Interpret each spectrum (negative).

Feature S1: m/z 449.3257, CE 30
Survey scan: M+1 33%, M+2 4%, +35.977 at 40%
strong (>30%): 173.118 [C9H17O3-] 449.328 [C27H45O5- precursor] 275.201 [C18H27O2-] 293.211 [C18H29O3-]
medium (5-30%): 235.170 [C15H23O2-] 431.316 [C27H43O4- loss of H2O] 391.284 [C24H39O4- loss of C3H6O] 174.121 432.319 155.107 [C9H15O2-]
Call: Ion C27H45O5-, likely [M-H]- of C27H46O5; structure open. Eluted at 292 s.

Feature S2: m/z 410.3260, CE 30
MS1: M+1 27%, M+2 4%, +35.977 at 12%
strong (>30%): 410.326 [C24H44NO4- precursor] 130.087 [C6H12NO2-]
weak (<5%): 254.211 [C15H28NO2-] 131.091 96.960 366.337 364.321 152.995 226.216 59.014
Call: Ion C24H44NO4-, likely [M-H]- of C24H45NO4; structure open. Eluted at 292 s.

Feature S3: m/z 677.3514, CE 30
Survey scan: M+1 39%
strong (>30%): 677.351 [C36H53O12- precursor] 193.035 [C6H9O7-]
medium (5-30%): 113.024 [C5H5O3-] 72.993 [C2HO3-] 131.035 [C5H7O4-] 103.003 89.024 [C3H5O3-]
weak (<5%): 101.024 [C4H5O3-] 85.029 133.014 [C4H5O5-]
Call: Tentative: Medicagenic acid 3-O-b-D-glucuronide (C36H54O12, [M-H]-), CC1(C)CCC2(C(=O)O)CCC3(C)C(=CCC4C5(C)CC(O)C(OC6OC(C(=O)O)C(O)C(O)C6O)C(C)(C(=O)O)C5CCC43C)C2C1, or a close isomer. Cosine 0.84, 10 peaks. Eluted at 293 s.

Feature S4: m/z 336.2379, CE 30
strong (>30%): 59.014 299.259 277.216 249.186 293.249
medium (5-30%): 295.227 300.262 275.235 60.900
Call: Unknown. Eluted at 293 s.

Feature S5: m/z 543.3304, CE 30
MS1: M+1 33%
strong (>30%): 483.310 [C30H43O5- loss of C2H4O2] 439.320 [C29H43O3-]
medium (5-30%): 484.313 440.324 59.014 [C2H3O2-]
weak (<5%): 437.304 [C29H41O3-] 501.319 96.960 421.307 438.307
Call: The ion is C32H47O7-. Eluted at 293 s.

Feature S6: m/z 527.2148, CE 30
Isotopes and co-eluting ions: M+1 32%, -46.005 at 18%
strong (>30%): 447.258 [C22H39O9- loss of SO3] 527.215 [C22H39O12S- precursor]
medium (5-30%): 448.262 96.960 [HO4S-] 481.210 [C21H37O10S- loss of CH2O2] 465.214 [C21H37O9S- loss of CH2O3]
weak (<5%): 429.248 113.024 59.014 285.206
Call: The ion is C22H39O12S-. Eluted at 294 s.

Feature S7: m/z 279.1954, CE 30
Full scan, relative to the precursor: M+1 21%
strong (>30%): 279.196 [C17H27O3- precursor]
medium (5-30%): 177.164 [C13H21-]
weak (<5%): 125.097 [C8H13O-] 96.960 233.190 [C16H25O- loss of CH2O2] 139.112 [C9H15O-] 123.118 [C9H15-] 137.133 [C10H17-] 277.180 210.126 [C12H18O3-•]
Call: The ion is C17H27O3-. Eluted at 294 s.

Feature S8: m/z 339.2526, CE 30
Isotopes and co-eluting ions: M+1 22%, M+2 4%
strong (>30%): 59.014 [C2H3O2-] 279.232 [C18H31O2- loss of C2H4O2] 297.242 [C18H33O3- loss of C2H2O]
medium (5-30%): 339.253 [C20H35O4- precursor] 280.235 298.246
weak (<5%): 295.263 249.222 293.211 60.017
Call: The ion is C20H35O4-. Class: Fatty Acyls. Eluted at 295 s.

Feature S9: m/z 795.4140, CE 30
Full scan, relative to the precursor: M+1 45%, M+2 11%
strong (>30%): 795.416 [C41H63O15- precursor] 601.372 [C35H53O8-]
medium (5-30%): 645.362 [C36H53O10-] 113.024 [C5H5O3-] 89.024 [C3H5O3-] 487.341 [C30H47O5-] 602.375
weak (<5%): 85.029 [C4H5O2-] 646.365 157.014 [C6H5O5-]
Call: Ion C41H63O15-, likely [M-H]- of C41H64O15; structure open. Eluted at 296 s.

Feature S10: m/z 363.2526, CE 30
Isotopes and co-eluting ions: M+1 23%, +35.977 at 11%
strong (>30%): 345.242 [C22H33O3- loss of H2O] 363.251 [C22H35O4- precursor]
medium (5-30%): 346.245 102.056 179.034 [C9H7O4-]
weak (<5%): 301.254 96.960 193.123 327.231 308.199
Call: Ion C22H35O4-, likely [M-H]- of C22H36O4; structure open. Eluted at 297 s.
Possible structures for C22H36O4 [M-H]- (probability): 16,16-dimethyl Prostaglandin A1, CCCCC(C)(C)C(O)C=CC1C=CC(=O)C1CCCCCCC(=O)O, p=0.19 | something else, p=0.81

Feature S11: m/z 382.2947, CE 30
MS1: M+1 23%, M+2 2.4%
strong (>30%): 59.014 [C2H3O2-]
medium (5-30%): 335.331
weak (<5%): 336.335 311.222 293.210 96.960 337.347 60.017 322.273
Call: Ion C22H40NO4-, likely [M-H]- of C22H41NO4; structure open. Eluted at 297 s.

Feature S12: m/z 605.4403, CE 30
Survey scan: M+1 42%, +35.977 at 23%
strong (>30%): 605.439 [C36H61O7- precursor] 329.232 [C18H33O5-]
medium (5-30%): 327.216 [C18H31O5-] 295.227 [C18H31O3-] 309.206 [C18H29O4-] 171.102 [C9H15O3-] 211.133 [C12H19O3-] 529.223 293.211 [C18H29O3-] 311.221 [C18H31O4-]
Call: Tentative composition C36H61O7-. Eluted at 298 s.

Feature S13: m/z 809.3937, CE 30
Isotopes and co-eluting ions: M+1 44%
strong (>30%): 809.393 [C41H61O16- precursor]
medium (5-30%): 175.024 [C6H7O6-] 325.076 [C11H17O11-] 131.034 [C5H7O4-] 113.024 [C5H5O3-] 157.014 [C6H5O5-] 439.320 [C29H43O3-] 85.029 [C4H5O2-]
weak (<5%): 89.935 87.009 [C3H3O3-]
Call: Ion C41H61O16-, likely [M-H]- of C41H62O16; structure open. Eluted at 298 s.

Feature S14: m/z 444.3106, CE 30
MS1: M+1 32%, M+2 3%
strong (>30%): 444.311 [C27H42NO4- precursor] 164.071 [C9H10NO2-]
medium (5-30%): 147.045 [C9H7O2-] 184.134
weak (<5%): 166.123 91.055 [C7H7-] 165.074 296.258 [C18H34NO2-] 152.011 118.980
Call: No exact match. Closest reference: FA 18:1 amide of phenylalanine ([M-H]- 428.3170), shifted by +15.9949 (+O). Formula C27H43NO4, [M-H]-. The scaffold is a hypothesis. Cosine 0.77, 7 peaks. Eluted at 300 s.

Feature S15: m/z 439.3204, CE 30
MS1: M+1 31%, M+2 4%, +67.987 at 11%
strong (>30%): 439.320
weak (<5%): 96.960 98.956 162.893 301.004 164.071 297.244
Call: Unknown. Eluted at 300 s.

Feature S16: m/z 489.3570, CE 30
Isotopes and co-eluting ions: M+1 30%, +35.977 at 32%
strong (>30%): 293.211 [C18H29O3-] 275.201 [C18H27O2-] 235.169 [C15H23O2-] 213.149 [C12H21O3-] 195.138 [C12H19O2-] 489.358 [C30H49O5- precursor]
medium (5-30%): 294.215 276.204 171.102 [C9H15O3-] 471.347 [C30H47O4- loss of H2O]
Call: The ion is C30H49O5-. Eluted at 301 s.

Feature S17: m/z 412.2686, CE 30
strong (>30%): 130.087 [C6H12NO2-] 412.269 [C22H38NO6- precursor]
medium (5-30%): 88.040 [C3H6NO2-] 297.242 [C18H33O3-] 368.279 [C21H38NO4- loss of CO2] 115.003 [C4H3O4-] 184.134 [C10H18NO2-] 279.232 [C18H31O2-] 368.351 71.014 [C3H3O2-]
Call: Ion C22H38NO6-, likely [M-H]- of C22H39NO6; structure open. Eluted at 303 s.

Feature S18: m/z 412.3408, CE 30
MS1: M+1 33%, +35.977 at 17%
strong (>30%): 412.342 [C24H46NO4- precursor] 130.087 [C6H12NO2-]
medium (5-30%): 88.040 [C3H6NO2-] 297.242 [C18H33O3-] 368.280 [C21H38NO4- loss of C3H8] 115.003 [C4H3O4-] 184.134 [C10H18NO2-] 368.351 [C23H46NO2- loss of CO2] 277.216 366.336 [C23H44NO2- loss of CH2O2]
Call: The ion is C24H46NO4-. Eluted at 303 s.

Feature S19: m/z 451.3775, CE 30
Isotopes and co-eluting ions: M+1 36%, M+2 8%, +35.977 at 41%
strong (>30%): 255.232 [C16H31O2-]
medium (5-30%): 195.138 [C12H19O2-] 213.149 [C12H21O3-] 256.235
weak (<5%): 196.142 420.107
Call: Ion C28H51O4-, likely [M-H]- of C28H52O4; structure open. Eluted at 305 s.
Possible structures for C28H52O4 [M-H]- (probability): CCCC=CC(CCCCCC(=O)O)OC(=O)CCCCCCCCCCCCCCC (in silico), p=0.06 | CCCCCCC=CCC(CC(=O)O)OC(=O)CCCCCCCCCCCCCCC (in silico), p=0.04 | something else, p=0.90

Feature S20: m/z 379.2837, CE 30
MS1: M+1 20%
strong (>30%): 379.284 [C23H39O4- precursor] 335.294 [C22H39O2- loss of CO2]
medium (5-30%): 122.985 317.284 [C22H37O- loss of CH2O3] 347.258 [C22H35O3- loss of CH4O]
weak (<5%): 336.298 318.287 96.959 291.303 340.284
Call: Ion C23H39O4-, likely [M-H]- of C23H40O4; structure open. Eluted at 306 s.

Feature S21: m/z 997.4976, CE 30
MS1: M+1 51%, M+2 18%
strong (>30%): 953.506 [C49H77O18- loss of CO2]
medium (5-30%): 954.509 113.024 [C5H5O3-]
weak (<5%): 105.948 911.496 [C47H75O17- loss of C3H2O3] 893.485 [C47H73O16-] 205.071 [C8H13O6-] 247.081 [C10H15O7-] 457.367 [C30H49O3-] 615.387 [C36H55O8-]
Call: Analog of 3-(4'O-Malonyl)Rha(1-2)Gal(1-2)GluA-Soyasaponenol B( NMR) (CC1OC(OC2C(OC3C(OC4CCC5(C)C(CCC6(C)C5CC=C5C7CC(C)(C)CC(O)C7(C)CCC56C)C4(C)CO)OC(C(=O)O)C(O)C3O)OC(CO)C(O)C2O)C(O)C(O)C1OC(=O)CC(=O)O); mass difference -30.0106, -CH2O. Formula C50H78O20, [M-H]-. The formula is firmer than the structure. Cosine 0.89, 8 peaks. Eluted at 307 s.

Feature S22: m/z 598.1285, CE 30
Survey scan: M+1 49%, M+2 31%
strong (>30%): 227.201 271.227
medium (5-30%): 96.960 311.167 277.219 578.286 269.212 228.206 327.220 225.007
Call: No annotation. Eluted at 307 s.

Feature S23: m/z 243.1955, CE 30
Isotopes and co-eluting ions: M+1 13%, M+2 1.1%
strong (>30%): 243.196 [C14H27O3- precursor] 197.190 [C13H25O- loss of CH2O2]
weak (<5%): 198.194 225.186 195.174 241.180
Call: The ion is C14H27O3-. Eluted at 308 s.

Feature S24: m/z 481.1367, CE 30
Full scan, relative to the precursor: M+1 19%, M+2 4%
strong (>30%): 395.137 [C16H27O9S- loss of C3H2O3] 96.960 [HO4S-] 437.147 [C18H29O10S- loss of CO2] 481.135 [C19H29O12S- precursor]
medium (5-30%): 256.996 [C6H9O9S-] 299.007 [C8H11O10S-] 396.140 438.150
weak (<5%): 463.126 103.003
Call: Ion C19H29O12S-, likely [M-H]- of C19H30O12S; structure open. Eluted at 308 s.

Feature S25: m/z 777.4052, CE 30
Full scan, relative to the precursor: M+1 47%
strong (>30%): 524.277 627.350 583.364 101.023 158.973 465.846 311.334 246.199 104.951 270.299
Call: Not annotated. Eluted at 308 s.

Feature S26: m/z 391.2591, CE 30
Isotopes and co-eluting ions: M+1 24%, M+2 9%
strong (>30%): 391.257 [C22H35N2O4- precursor] 373.248 [C22H33N2O3- loss of H2O] 114.019 [C4H4NO3-] 277.216 [C18H29O2-]
medium (5-30%): 130.087 [C6H12NO2-] 131.046 [C4H7N2O3-] 58.030 [C2H4NO-] 96.009 [C4H2NO2-] 70.030 [C3H4NO-] 96.960
Call: Ion C22H35N2O4-, likely [M-H]- of C22H36N2O4; structure open. Class: Carboxylic acids and derivatives. Eluted at 309 s.

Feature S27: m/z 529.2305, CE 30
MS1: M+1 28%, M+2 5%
strong (>30%): 449.274 [C22H41O9- loss of SO3] 529.229 [C22H41O12S- precursor]
medium (5-30%): 450.277 483.225 [C21H39O10S- loss of CH2O2] 96.960 [HO4S-]
weak (<5%): 511.220 467.230 431.266 484.228 241.001
Call: The ion is C22H41O12S-. Eluted at 311 s.

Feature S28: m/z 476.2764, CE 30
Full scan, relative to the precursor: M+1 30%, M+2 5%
strong (>30%): 476.276 [C23H43NO7P- precursor]
medium (5-30%): 78.959 [O3P-] 171.006 [C3H8O6P-] 152.995 [C3H6O5P-] 402.240 [C20H37NO5P- loss of C3H6O2]
weak (<5%): 52.920 96.969 [H2O4P-] 100.933 403.243 53.032
Call: The ion is C23H43NO7P-. Eluted at 312 s.

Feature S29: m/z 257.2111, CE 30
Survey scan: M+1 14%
strong (>30%): 257.211 [C15H29O3- precursor] 211.206 [C14H27O- loss of CH2O2]
medium (5-30%): 212.209
weak (<5%): 239.201 209.190 255.196
Call: The ion is C15H29O3-. Eluted at 312 s.

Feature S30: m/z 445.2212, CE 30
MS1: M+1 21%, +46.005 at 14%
strong (>30%): 445.222 [C25H33O7- precursor]
medium (5-30%): 383.222 [C24H31O4- loss of CH2O3] 164.071 427.211 [C25H31O6- loss of H2O] 325.180 [C21H25O3-]
weak (<5%): 365.211 [C24H29O3- loss of CH4O4] 229.122 [C15H17O2-] 152.011 [C7H4O4-•] 401.232 [C24H33O5- loss of CO2] 108.021 [C6H4O2-•]
Call: Ion C25H33O7-, likely [M-H]- of C25H34O7; structure open. Eluted at 312 s.

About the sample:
Species: Medicago sativa (alfalfa silage)
Mass spectrometer: Thermo Orbitrap Exploris 120
Study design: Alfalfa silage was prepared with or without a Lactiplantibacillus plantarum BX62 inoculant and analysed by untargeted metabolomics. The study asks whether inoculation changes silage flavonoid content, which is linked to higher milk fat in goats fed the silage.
Material: alfalfa silage
Method: negative mode
Treatment: no inoculation (water spray control)
Run details: factor: No inoculation; sample source: CK Silage
Title: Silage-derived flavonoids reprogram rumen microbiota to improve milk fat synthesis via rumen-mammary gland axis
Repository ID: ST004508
